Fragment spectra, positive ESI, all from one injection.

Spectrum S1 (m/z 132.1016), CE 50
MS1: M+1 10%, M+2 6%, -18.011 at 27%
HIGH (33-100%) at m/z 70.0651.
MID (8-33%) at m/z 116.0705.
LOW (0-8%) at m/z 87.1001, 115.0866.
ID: C6H14NO2+; most likely C6H13NO2 as [M+H]+. No structure assigned. RT 13.5 min.
Structure candidates for C6H13NO2 [M+H]+, most likely first: 19% Leucine, CC(C)CC(N)C(=O)O; 81% not listed
Annotated peaks: 116.0705 C5H10NO2+ (CH4 lost); 70.0651 C4H8N+ (C2H6O2 lost)

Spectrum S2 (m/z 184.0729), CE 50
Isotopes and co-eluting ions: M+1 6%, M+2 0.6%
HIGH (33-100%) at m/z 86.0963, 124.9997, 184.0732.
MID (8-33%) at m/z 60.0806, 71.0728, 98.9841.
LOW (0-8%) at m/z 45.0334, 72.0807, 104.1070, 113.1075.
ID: The ion is C5H15NO4P+. May be an in-source fragment. RT 13.5 min.
Annotated peaks: 184.0732 precursor; 124.9997 C2H6O4P+ (C3H9N lost); 104.1070 C5H14NO+ (HPO3 lost); 98.9841 H4O4P+ (C5H11N lost); 86.0963 C5H12N+ (H3PO4 lost); 60.0806 C3H10N+; 45.0334 C2H5O+

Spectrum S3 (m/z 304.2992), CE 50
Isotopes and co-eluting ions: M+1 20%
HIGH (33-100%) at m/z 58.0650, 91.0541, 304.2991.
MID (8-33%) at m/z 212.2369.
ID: [M]+ of C21H38N: Benzododecinium, CCCCCCCCCCCC[N+](C)(C)Cc1ccccc1, or an isomer much like it. Likely class: Benzene and substituted derivatives. RT 13.5 min.
Structure candidates for C21H38N [M]+, most likely first: 97% Benzododecinium, CCCCCCCCCCCC[N+](C)(C)Cc1ccccc1; 3% not listed
Annotated peaks: 304.2991 precursor; 212.2369 C14H30N+ (C7H8 lost); 91.0541 C7H7+; 58.0650 C3H8N+

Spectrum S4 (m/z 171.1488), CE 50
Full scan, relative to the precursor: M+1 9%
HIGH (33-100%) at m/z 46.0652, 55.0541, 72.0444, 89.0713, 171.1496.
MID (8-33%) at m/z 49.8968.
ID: C9H19N2O+; most likely C9H18N2O as [M+H]+. No structure assigned. Likely class: Organic carbonic acids and derivatives. RT 13.5 min.
Structure candidates for C9H18N2O [M+H]+, most likely first: 31% 3-Cyclohexyl-1,1-dimethylurea, CN(C)C(=O)NC1CCCCC1; 69% not listed
Annotated peaks: 171.1496 precursor; 89.0713 C3H9N2O+ (C6H10 lost); 72.0444 C3H6NO+ (C6H13N lost); 55.0541 C4H7+; 46.0652 C2H8N+

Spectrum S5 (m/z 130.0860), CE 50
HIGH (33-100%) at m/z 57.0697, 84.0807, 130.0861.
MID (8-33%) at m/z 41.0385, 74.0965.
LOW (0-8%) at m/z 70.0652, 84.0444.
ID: C6H12NO2+; most likely C6H11NO2 as [M+H]+. No structure assigned. RT 13.5 min.
Annotated peaks: 130.0861 precursor; 84.0807 C5H10N+ (CH2O2 lost); 84.0444 C4H6NO+ (C2H6O lost); 74.0965 C4H12N+ (C2O2 lost); 70.0652 C4H8N+ (C2H4O2 lost); 57.0697 C4H9+ (C2H3NO2 lost); 41.0385 C3H5+ (C3H7NO2 lost)

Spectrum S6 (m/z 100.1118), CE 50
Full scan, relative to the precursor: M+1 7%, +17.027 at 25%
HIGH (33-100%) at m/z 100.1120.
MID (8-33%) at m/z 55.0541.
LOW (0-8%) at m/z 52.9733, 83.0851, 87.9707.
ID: The ion is C6H14N+. RT 13.5 min.
Annotated peaks: 100.1120 precursor; 83.0851 C6H11+ (NH3 lost); 55.0541 C4H7+ (C2H7N lost)

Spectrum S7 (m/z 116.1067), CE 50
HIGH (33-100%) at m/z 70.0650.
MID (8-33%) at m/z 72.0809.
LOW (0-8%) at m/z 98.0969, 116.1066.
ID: The ion is C6H14NO+. RT 13.5 min.
Annotated peaks: 116.1066 precursor; 72.0809 C4H10N+ (C2H4O lost); 70.0650 C4H8N+ (C2H6O lost)

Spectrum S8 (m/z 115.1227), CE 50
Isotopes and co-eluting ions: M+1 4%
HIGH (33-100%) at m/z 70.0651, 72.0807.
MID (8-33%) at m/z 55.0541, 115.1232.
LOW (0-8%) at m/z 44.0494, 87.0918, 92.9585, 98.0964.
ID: C6H15N2+; most likely C6H14N2 as [M+H]+. No structure assigned. RT 13.5 min.
Structure candidates for C6H14N2 [M+H]+, most likely first: 5% 2,4,5-trimethylimidazolidine, CC1NC(C)C(C)N1; 4% 2-methyl-1,3-diazepane, CC1NCCCCN1; 4% N'-ethenylbutane-1,4-diamine, C=CNCCCCN; 3% 2-(aziridin-1-yl)-2-methylpropan-1-amine, CC(C)(CN)N1CC1; 84% not listed
Annotated peaks: 115.1232 precursor; 98.0964 C6H12N+ (NH3 lost); 87.0918 C4H11N2+ (C2H4 lost); 72.0807 C4H10N+ (C2H5N lost); 70.0651 C4H8N+ (C2H7N lost); 55.0541 C4H7+ (C2H8N2 lost); 44.0494 C2H6N+ (C4H9N lost)

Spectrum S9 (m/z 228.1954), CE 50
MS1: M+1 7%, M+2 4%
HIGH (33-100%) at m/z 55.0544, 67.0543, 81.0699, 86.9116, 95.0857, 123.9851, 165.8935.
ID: The ion is C13H26NO2+. RT 13.6 min.
Annotated peaks: 95.0857 C7H11+; 81.0699 C6H9+; 67.0543 C5H7+; 55.0544 C4H7+

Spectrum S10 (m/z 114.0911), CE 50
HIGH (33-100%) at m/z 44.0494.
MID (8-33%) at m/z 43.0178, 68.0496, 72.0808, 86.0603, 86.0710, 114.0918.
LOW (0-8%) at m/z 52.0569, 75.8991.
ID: The ion is C6H12NO+. RT 13.6 min.
Annotated peaks: 114.0918 precursor; 86.0603 C4H8NO+ (C2H4 lost); 72.0808 C4H10N+ (C2H2O lost); 68.0496 C4H6N+ (C2H6O lost); 44.0494 C2H6N+ (C4H6O lost); 43.0178 C2H3O+ (C4H9N lost)

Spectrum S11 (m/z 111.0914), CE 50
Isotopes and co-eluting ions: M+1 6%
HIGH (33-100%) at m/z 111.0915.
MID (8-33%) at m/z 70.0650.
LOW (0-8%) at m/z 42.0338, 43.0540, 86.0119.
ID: The ion is C6H11N2+. RT 13.6 min.
Annotated peaks: 111.0915 precursor; 70.0650 C4H8N+ (C2H3N lost); 43.0540 C3H7+ (C3H4N2 lost); 42.0338 C2H4N+ (C4H7N lost)

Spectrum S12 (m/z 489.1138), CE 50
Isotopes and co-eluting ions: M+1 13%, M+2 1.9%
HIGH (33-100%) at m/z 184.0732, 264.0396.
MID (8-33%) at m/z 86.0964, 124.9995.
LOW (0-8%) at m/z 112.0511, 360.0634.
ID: Level 2: Citicoline | C14H27N4O11P2 | [M]+ | C[N+](C)(C)CCOP(=O)(O)OP(=O)(O)OCC1OC(n2ccc(N)nc2=O)C(O)C1O. Class: Pyrimidine nucleotides. RT 13.6 min.
Annotated peaks: 184.0732 C5H15NO4P+ phosphocholine head group; 124.9995 C2H6O4P+; 112.0511 C4H6N3O+; 86.0964 C5H12N+

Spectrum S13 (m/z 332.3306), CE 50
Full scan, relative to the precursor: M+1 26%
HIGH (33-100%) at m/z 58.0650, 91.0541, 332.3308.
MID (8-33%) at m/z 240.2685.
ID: [M]+ of C23H42N: Benzyl-dimethyl-tetradecylammonium, CCCCCCCCCCCCCC[N+](C)(C)Cc1ccccc1, or an isomer much like it. Likely class: Benzene and substituted derivatives. RT 13.6 min.
Structure candidates for C23H42N [M]+, most likely first: 97% Benzyl-dimethyl-tetradecylammonium, CCCCCCCCCCCCCC[N+](C)(C)Cc1ccccc1; 3% not listed
Annotated peaks: 332.3308 precursor; 240.2685 C16H34N+ (C7H8 lost); 91.0541 C7H7+; 58.0650 C3H8N+

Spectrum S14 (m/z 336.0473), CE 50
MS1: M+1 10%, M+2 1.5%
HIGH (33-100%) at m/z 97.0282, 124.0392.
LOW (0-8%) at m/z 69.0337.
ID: C11H14NO9P, seen as [M+H]+; assigned to nicotinate mononucleotide, O=C([O-])c1ccc[n+](C2OC(COP(=O)(O)O)C(O)C2O)c1. Likely class: Pyrimidine nucleotides. RT 13.6 min.
Structure candidates for C11H14NO9P [M+H]+, most likely first: 95% nicotinate mononucleotide, O=C([O-])c1ccc[n+](C2OC(COP(=O)(O)O)C(O)C2O)c1; 5% not listed
Annotated peaks: 124.0392 C6H6NO2+; 97.0282 C5H5O2+; 69.0337 C4H5O+

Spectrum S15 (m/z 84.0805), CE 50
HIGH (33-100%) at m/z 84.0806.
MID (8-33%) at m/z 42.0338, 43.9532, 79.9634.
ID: The ion is C5H10N+. May be an in-source fragment. RT 13.6 min.
Annotated peaks: 84.0806 precursor; 42.0338 C2H4N+ (C3H6 lost)

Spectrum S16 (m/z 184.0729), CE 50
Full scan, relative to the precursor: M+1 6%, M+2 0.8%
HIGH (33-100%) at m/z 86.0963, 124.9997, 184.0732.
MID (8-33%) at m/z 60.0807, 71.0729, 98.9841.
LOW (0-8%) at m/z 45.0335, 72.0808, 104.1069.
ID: The ion is C5H15NO4P+. May be an in-source fragment. RT 13.6 min.
Annotated peaks: 184.0732 precursor; 124.9997 C2H6O4P+ (C3H9N lost); 104.1069 C5H14NO+ (HPO3 lost); 98.9841 H4O4P+ (C5H11N lost); 86.0963 C5H12N+ (H3PO4 lost); 60.0807 C3H10N+; 45.0335 C2H5O+

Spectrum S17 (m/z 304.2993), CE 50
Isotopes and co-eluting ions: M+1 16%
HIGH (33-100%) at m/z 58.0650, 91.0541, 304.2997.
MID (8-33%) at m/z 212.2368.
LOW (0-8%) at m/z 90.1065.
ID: [M]+ of C21H38N: Benzododecinium, CCCCCCCCCCCC[N+](C)(C)Cc1ccccc1, or an isomer much like it. Likely class: Benzene and substituted derivatives. RT 13.6 min.
Structure candidates for C21H38N [M]+, most likely first: 97% Benzododecinium, CCCCCCCCCCCC[N+](C)(C)Cc1ccccc1; 3% not listed
Annotated peaks: 304.2997 precursor; 212.2368 C14H30N+ (C7H8 lost); 91.0541 C7H7+; 58.0650 C3H8N+

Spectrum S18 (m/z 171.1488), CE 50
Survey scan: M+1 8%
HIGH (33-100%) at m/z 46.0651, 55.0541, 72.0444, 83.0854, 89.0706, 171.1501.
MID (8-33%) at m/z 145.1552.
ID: C9H18N2O, seen as [M+H]+; assigned to 3-Cyclohexyl-1,1-dimethylurea, CN(C)C(=O)NC1CCCCC1. Likely class: Organic carbonic acids and derivatives. RT 13.6 min.
Structure candidates for C9H18N2O [M+H]+, most likely first: 92% 3-Cyclohexyl-1,1-dimethylurea, CN(C)C(=O)NC1CCCCC1; 8% not listed
Annotated peaks: 171.1501 precursor; 89.0706 C3H9N2O+ (C6H10 lost); 83.0854 C6H11+ (C3H8N2O lost); 72.0444 C3H6NO+ (C6H13N lost); 55.0541 C4H7+; 46.0651 C2H8N+

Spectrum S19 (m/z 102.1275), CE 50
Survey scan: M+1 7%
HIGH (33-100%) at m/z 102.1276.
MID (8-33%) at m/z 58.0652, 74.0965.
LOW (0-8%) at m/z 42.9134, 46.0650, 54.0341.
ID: The ion is C6H16N+. Likely class: Organonitrogen compounds. RT 13.6 min.
Annotated peaks: 102.1276 precursor; 74.0965 C4H12N+ (C2H4 lost); 58.0652 C3H8N+ (C3H8 lost); 46.0650 C2H8N+ (C4H8 lost)

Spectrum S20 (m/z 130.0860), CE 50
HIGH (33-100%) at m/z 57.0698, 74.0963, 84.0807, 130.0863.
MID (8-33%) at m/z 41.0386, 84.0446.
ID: C6H12NO2+; most likely C6H11NO2 as [M+H]+. No structure assigned. RT 13.6 min.
Structure candidates for C6H11NO2 [M+H]+, most likely first: 20% Pipecolic acid, O=C(O)C1CCCCN1; 4% cycloleucine, NC1(C(=O)O)CCCC1; 4% 2-imino-3-methylpentanoic acid, CCC(C)C(=N)C(=O)O; 3% N-(2-methylpropyl)-2-oxoacetamide, CC(C)CNC(=O)C=O; 69% not listed
Annotated peaks: 130.0863 precursor; 84.0807 C5H10N+ (CH2O2 lost); 84.0446 C4H6NO+ (C2H6O lost); 74.0963 C4H12N+ (C2O2 lost); 57.0698 C4H9+ (C2H3NO2 lost); 41.0386 C3H5+ (C3H7NO2 lost)

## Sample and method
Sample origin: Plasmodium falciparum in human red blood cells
Acquired on: Thermo Orbitrap Exploris 240
Strain: PfD7-GFP
Time: 8 h
Material: red blood cells
Health: infected
Treatment: vehicle (DMSO)
Run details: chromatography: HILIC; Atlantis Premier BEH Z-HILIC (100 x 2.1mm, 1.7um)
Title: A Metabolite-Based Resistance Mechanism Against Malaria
